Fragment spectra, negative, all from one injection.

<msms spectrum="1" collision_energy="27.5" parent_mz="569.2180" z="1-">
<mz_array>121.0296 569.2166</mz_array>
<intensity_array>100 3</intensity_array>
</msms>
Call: Ion C34H33O8-, likely [M-H]- of C34H34O8; structure open.
Ranked candidates for C34H34O8 [M-H]-: 15% COc1cc(CC(COC(=O)c2ccccc2)C(COC(=O)c2ccccc2)Cc2ccc(O)c(OC)c2)ccc1O; 6% COc1ccc(CC(COC(=O)c2ccccc2)C(COC(=O)c2ccccc2)Cc2ccc(O)c(OC)c2)cc1O; 4% COc1cc(CC(CCOC(=O)c2ccccc2)C(Cc2ccc(O)c(OC)c2)OC(=O)c2ccccc2)ccc1O; 75% something else

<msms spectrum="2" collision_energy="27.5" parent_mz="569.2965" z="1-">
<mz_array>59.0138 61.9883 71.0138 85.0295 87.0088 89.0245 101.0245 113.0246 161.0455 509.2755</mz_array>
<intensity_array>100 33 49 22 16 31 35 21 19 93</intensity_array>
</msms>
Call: Fragment formulas: 509.2755 C27H41O9-, 71.0138 C3H3O2-, 59.0138 C2H3O2-. Composition C29H45O11-; not identified further.

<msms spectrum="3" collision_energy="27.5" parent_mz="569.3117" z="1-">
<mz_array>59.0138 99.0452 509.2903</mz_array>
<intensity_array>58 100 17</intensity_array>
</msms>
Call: Main product ions: 99.0452 C5H7O2-, 59.0138 C2H3O2-. Composition C33H45O8-; not identified further.

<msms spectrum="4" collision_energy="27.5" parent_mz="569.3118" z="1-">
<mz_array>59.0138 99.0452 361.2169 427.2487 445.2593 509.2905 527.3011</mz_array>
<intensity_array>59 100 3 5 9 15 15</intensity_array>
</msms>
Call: Peaks explained: 527.3011 C31H43O7-, 445.2593 C26H37O6-, 99.0452 C5H7O2-, 59.0138 C2H3O2-. Composition C33H45O8-; not identified further.

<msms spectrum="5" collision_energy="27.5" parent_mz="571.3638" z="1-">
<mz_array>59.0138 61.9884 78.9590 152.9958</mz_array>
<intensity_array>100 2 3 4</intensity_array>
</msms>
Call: Ion C34H51O7-, likely [M-H]- of C34H52O7; structure open. Class: Prenol lipids.

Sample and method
Organism listed for the study: Melia azedarach
Acquired on: Q Exactive
Project: Reference metabolome of Melia azedarach, several tissues, redundant spectra removed
